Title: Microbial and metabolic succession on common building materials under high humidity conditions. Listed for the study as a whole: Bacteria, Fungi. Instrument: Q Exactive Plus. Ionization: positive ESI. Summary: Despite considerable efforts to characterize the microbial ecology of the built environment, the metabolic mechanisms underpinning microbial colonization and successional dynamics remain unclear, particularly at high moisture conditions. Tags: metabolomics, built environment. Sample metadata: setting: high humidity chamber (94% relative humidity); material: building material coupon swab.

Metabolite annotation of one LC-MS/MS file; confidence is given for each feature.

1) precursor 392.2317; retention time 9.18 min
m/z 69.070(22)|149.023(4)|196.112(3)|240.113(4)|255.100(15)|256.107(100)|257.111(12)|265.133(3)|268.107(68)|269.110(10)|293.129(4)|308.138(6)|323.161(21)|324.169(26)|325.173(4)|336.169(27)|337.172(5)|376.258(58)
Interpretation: Likely formula C24H29N3O2 ([M+H]+, ion C24H30N3O2+). Likely class: Carboxylic acids and derivatives. Estimated probability 0.99.
Possible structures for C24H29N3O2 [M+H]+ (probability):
- isoechinulin A, C=CC(C)(C)c1[nH]c2ccc(CC=C(C)C)cc2c1C=C1NC(=O)C(C)NC1=O, p=10%
- Neoechinulin D, C=CC(C)(C)c1[nH]c2cc(CC=C(C)C)ccc2c1C=C1N=C(O)C(C)N=C1O, p=4%
- other, p=86%

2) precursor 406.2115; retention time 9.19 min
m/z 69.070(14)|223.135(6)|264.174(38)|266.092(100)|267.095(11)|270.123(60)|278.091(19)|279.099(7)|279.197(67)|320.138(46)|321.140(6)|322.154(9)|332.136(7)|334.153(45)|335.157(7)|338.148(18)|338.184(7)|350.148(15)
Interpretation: Likely formula C24H27N3O3 ([M+H]+, ion C24H28N3O3+). Estimated probability 0.97.
Possible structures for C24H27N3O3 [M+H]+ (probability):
- C=CC(C)(C)c1[nH]c2ccc(CC3OC3(C)C)cc2c1C=c1[nH]c(=O)c(=C)[nH]c1=O, p=8%
- C=CC(C)(C)c1[nH]c2ccc(CC(O)C(=C)C)cc2c1C=c1[nH]c(=O)c(=C)[nH]c1=O (in silico), p=4%
- other, p=88%

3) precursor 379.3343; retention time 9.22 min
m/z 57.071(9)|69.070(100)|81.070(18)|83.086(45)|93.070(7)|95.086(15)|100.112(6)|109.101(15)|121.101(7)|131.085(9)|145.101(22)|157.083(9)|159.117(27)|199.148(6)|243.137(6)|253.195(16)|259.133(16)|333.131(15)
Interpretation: The ion is C28H43+. Likely class: Steroids and steroid derivatives. Estimated probability 1.00.
Possible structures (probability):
- Ergosterol, CC(C)C(C)C=CC(C)C1CCC2C3=CC=C4CC(O)CCC4(C)C3CCC21C as [M+H-H2O]+, p=26%
- CC(C)C(C)C=CC(C)C1CCC2C3C(O)C=C4CC(O)CCC4(C)C3CCC12C as [M+H-2H2O]+, p=8%
- CC1=C(C=CC2=CCCC3(C)C2CCC3C(C)C=CC(C)C(C)C)CC(O)CC1 as [M+H-H2O]+, p=4%
- ergosta-7,22-diene-3beta,6beta-diol, CC(C)C(C)C=CC(C)C1CCC2C3=CC(O)C4CC(O)CCC4(C)C3CCC21C as [M+H-2H2O]+, p=3%
- other, p=59%

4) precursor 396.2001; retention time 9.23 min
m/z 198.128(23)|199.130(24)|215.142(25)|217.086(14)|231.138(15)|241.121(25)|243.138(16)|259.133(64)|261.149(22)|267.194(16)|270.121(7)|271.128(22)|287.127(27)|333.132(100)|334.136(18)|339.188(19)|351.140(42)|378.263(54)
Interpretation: The ion is C20H30NO7+. Estimated probability 0.97.

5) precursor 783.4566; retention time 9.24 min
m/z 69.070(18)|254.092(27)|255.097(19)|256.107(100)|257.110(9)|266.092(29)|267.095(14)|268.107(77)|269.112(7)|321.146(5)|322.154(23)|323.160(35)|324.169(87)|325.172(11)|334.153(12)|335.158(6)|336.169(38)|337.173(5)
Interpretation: The ion is C48H59N6O4+. Estimated probability 0.98.
Possible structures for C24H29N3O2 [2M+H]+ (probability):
- Neoechinulin D, C=CC(C)(C)c1[nH]c2cc(CC=C(C)C)ccc2c1C=C1N=C(O)C(C)N=C1O, p=18%
- isoechinulin A, C=CC(C)(C)c1[nH]c2ccc(CC=C(C)C)cc2c1C=C1NC(=O)C(C)NC1=O, p=14%
- variecolorin G, C=CC(C)(C)c1[nH]c2c(CC=C(C)C)cccc2c1C=C1N=C(O)C(C)N=C1O, p=3%
- other, p=65%

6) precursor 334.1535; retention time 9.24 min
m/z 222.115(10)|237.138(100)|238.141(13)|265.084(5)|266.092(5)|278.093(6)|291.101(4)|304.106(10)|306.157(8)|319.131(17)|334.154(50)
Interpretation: The ion is C20H20N3O2+. May be an in-source fragment. Estimated probability 0.97.

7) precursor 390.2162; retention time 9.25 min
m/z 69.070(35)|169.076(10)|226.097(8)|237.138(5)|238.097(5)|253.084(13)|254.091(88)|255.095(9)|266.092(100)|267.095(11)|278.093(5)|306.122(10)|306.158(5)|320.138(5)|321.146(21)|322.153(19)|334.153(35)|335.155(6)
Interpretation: Likely formula C24H27N3O2 ([M+H]+, ion C24H28N3O2+). Likely class: Indoles and derivatives. Estimated probability 1.00.
Possible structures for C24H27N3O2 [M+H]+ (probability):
- C=CC(C)(C)c1[nH]c2c(CC=C(C)C)cccc2c1C=c1nc(O)c(=C)[nH]c1=O, p=12%
- C=CC(C)(C)c1[nH]c2cc(CC=C(C)C)ccc2c1C=c1nc(O)c(=C)nc1O, p=10%
- C=CC(C)(C)c1[nH]c2ccc(CC=C(C)C)cc2c1C=c1nc(O)c(=C)[nH]c1=O, p=7%
- other, p=71%

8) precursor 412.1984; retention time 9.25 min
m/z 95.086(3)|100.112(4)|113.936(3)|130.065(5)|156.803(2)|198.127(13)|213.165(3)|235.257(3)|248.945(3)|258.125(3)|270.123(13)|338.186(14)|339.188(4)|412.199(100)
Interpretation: Likely formula C24H27N3O2 ([M+Na]+, ion C24H27N3NaO2+). This ion alone may not settle the call. Estimated probability 0.93.

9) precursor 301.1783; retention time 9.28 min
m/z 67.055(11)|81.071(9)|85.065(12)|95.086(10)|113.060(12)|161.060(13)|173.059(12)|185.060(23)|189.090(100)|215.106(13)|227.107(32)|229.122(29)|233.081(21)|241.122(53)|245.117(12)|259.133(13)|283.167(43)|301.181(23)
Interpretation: The ion is C19H25O3+. Estimated probability 1.00.

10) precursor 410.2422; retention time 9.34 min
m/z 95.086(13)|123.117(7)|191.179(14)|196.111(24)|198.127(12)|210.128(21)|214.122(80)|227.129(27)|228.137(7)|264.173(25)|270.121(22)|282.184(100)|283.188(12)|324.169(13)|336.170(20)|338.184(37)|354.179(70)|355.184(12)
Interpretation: Likely formula C24H31N3O3 ([M+H]+, ion C24H32N3O3+). Estimated probability 0.95.

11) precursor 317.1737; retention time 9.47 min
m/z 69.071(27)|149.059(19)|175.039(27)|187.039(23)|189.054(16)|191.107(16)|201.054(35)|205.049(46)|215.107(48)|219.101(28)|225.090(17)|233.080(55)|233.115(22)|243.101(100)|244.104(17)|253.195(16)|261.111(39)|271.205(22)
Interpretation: Likely formula C19H24O4 ([M+H]+, ion C19H25O4+). Estimated probability 0.85.

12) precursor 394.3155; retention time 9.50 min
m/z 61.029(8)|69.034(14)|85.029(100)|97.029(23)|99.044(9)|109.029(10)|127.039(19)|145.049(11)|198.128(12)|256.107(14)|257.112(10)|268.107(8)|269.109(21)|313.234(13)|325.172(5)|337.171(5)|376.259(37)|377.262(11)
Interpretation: Likely formula C20H40O6 ([M+NH4]+, ion C20H44NO6+). Estimated probability 0.93.
Possible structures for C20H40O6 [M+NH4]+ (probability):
- 2-(hydroxymethyl)-6-tetradecoxyoxane-3,4,5-triol, CCCCCCCCCCCCCCOC1OC(CO)C(O)C(O)C1O, p=44%
- 6-(hydroxymethyl)-3-tetradecoxyoxane-2,4,5-triol, CCCCCCCCCCCCCCOC1C(O)OC(CO)C(O)C1O, p=9%
- 2-[(1R)-1,2-dihydroxyethyl]-5-tetradecoxyoxolane-3,4-diol, CCCCCCCCCCCCCCOC1OC(C(O)CO)C(O)C1O, p=6%
- 6-(hydroxymethyl)-4-tetradecoxyoxane-2,3,5-triol, CCCCCCCCCCCCCCOC1C(O)C(O)OC(CO)C1O, p=6%
- 2-(hydroxymethyl)-2-tetradecoxyoxane-3,4,5-triol, CCCCCCCCCCCCCCOC1(CO)OCC(O)C(O)C1O, p=5%
- other, p=30%

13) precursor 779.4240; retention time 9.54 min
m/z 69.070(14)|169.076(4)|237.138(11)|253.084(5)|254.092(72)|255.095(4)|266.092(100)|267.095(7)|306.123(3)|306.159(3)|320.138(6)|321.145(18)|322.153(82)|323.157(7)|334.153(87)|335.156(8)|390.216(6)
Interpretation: The ion is C48H55N6O4+. Estimated probability 0.98.
Possible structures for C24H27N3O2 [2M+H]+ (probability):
- C=CC(C)(C)c1[nH]c2cc(CC=C(C)C)ccc2c1C=c1nc(O)c(=C)nc1O, p=21%
- C=CC(C)(C)c1[nH]c2ccc(CC=C(C)C)cc2c1C=c1nc(O)c(=C)[nH]c1=O, p=7%
- C=CC(C)(C)c1[nH]c2c(CC=C(C)C)cccc2c1C=c1nc(O)c(=C)[nH]c1=O, p=6%
- other, p=66%

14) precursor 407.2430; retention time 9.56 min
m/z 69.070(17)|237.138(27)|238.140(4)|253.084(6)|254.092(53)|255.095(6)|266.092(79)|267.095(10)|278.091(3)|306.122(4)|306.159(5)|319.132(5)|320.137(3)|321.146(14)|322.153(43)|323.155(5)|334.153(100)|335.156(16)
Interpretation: Likely formula C24H27N3O2 ([M+NH4]+, ion C24H31N4O2+). Likely class: Indoles and derivatives. Estimated probability 0.95.

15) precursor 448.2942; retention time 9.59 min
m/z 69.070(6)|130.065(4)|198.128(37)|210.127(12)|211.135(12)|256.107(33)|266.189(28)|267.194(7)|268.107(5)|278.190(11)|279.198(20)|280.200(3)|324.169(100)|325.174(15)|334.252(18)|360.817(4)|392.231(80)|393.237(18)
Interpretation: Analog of echinulin (C=CC(C)(C)c1[nH]c2c(CC=C(C)C)cc(CC=C(C)C)cc2c1CC1NC(=O)C(C)NC1=O); mass difference -14.0157, -CH2. 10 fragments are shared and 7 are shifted. Ion C28H38N3O2+, neutral C28H37N3O2. Suggests one CH2 fewer (demethylated form or lower homolog). The scaffold is a hypothesis.

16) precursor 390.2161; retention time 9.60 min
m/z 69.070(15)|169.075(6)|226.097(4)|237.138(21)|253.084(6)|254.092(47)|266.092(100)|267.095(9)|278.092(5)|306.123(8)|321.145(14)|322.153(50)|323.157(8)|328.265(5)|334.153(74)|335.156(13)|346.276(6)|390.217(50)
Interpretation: Likely formula C24H27N3O2 ([M+H]+, ion C24H28N3O2+). Estimated probability 1.00.
Possible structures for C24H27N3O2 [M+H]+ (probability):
- C=CC(C)(C)c1[nH]c2c(CC=C(C)C)cccc2c1C=c1nc(O)c(=C)[nH]c1=O, p=12%
- C=CC(C)(C)c1[nH]c2cc(CC=C(C)C)ccc2c1C=c1nc(O)c(=C)nc1O, p=10%
- C=CC(C)(C)c1[nH]c2ccc(CC=C(C)C)cc2c1C=c1nc(O)c(=C)[nH]c1=O, p=7%
- other, p=71%

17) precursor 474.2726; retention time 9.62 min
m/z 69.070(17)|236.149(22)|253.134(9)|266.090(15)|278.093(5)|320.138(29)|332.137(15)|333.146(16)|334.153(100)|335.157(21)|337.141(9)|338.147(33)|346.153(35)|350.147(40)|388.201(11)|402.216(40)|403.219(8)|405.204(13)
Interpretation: Likely formula C29H35N3O3 ([M+H]+, ion C29H36N3O3+). Estimated probability 0.93.

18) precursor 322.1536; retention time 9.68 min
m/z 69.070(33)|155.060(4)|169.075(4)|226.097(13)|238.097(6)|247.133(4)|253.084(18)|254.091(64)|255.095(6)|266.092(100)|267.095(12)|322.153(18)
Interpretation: The ion is C19H20N3O2+. Likely class: Indoles and derivatives. Estimated probability 1.00.

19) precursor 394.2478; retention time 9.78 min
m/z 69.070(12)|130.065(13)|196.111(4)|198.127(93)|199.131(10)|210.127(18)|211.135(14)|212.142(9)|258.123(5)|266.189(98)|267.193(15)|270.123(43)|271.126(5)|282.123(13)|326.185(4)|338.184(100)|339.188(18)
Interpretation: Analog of echinulin (C=CC(C)(C)c1[nH]c2c(CC=C(C)C)cc(CC=C(C)C)cc2c1CC1NC(=O)C(C)NC1=O); mass difference -68.0626, -C5H8. 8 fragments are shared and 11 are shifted. Formula C24H31N3O2, [M+H]+. Treat the relationship as a lead only.

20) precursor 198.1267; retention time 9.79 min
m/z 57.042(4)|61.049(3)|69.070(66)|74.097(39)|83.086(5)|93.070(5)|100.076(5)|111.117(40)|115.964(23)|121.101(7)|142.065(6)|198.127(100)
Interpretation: Precursor ion composition C14H16N+; no structure assigned. May be an in-source fragment of 19.

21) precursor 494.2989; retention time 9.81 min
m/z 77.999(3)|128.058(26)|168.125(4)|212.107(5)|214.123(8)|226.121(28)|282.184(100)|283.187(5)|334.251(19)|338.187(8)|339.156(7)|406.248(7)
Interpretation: Likely formula C29H39N3O4 ([M+H]+, ion C29H40N3O4+). Estimated probability 0.95.
Possible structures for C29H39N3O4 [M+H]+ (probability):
- C=CC(C)(C)C(=O)Nc1c(CC=C(C)C)cc(CC=C(C)C)cc1C(=O)CC1NC(=O)C(C)NC1=O, p=16%
- other, p=84%

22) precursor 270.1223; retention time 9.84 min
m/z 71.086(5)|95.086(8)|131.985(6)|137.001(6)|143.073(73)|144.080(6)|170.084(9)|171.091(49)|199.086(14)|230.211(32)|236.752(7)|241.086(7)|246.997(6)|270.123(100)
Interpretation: Likely formula C15H15N3O2 ([M+H]+, ion C15H16N3O2+). Estimated probability 0.95.
Possible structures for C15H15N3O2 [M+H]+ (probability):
- CC1NC(=O)C2Cc3c([nH]c4ccccc34)CN2C1=O, p=25%
- other, p=75%

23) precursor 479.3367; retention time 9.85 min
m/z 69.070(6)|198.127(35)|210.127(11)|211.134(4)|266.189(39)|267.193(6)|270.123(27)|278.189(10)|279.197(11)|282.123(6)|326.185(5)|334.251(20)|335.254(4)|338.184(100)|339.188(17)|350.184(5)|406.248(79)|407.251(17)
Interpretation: Likely formula C29H39N3O2 ([M+NH4]+, ion C29H43N4O2+). Estimated probability 0.94.
Possible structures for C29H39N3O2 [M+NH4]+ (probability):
- echinulin, C=CC(C)(C)c1[nH]c2c(CC=C(C)C)cc(CC=C(C)C)cc2c1CC1N=C(O)C(C)N=C1O, p=16%
- other, p=84%

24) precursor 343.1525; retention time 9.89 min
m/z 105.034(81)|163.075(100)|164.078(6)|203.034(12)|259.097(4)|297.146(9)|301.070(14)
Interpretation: The ion is C20H23O5+. Estimated probability 1.00.

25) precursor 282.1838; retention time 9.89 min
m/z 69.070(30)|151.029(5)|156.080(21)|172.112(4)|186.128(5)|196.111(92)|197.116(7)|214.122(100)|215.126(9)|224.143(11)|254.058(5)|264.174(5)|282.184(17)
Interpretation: The ion is C19H24NO+. Estimated probability 0.99.

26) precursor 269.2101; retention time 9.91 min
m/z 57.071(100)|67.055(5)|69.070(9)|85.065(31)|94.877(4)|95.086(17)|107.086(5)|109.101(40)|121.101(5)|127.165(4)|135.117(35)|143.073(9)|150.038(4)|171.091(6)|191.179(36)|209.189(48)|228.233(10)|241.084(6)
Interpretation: The ion is C16H29O3+. Estimated probability 0.99.

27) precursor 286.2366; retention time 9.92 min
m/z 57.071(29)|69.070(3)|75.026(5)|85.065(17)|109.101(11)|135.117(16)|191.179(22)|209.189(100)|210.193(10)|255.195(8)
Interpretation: Likely formula C16H28O3 ([M+NH4]+, ion C16H32NO3+). Estimated probability 0.94.

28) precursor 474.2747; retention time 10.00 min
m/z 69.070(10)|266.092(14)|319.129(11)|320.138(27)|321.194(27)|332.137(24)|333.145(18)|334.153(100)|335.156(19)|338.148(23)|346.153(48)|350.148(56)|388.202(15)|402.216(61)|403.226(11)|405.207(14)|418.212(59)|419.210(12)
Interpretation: Likely formula C29H35N3O3 ([M+H]+, ion C29H36N3O3+). Estimated probability 0.94.

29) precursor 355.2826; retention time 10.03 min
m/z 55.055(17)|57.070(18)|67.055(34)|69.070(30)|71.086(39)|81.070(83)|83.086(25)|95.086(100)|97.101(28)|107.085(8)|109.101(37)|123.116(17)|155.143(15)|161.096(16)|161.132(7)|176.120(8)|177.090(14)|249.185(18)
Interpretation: The ion is C21H39O4+. Estimated probability 1.00.
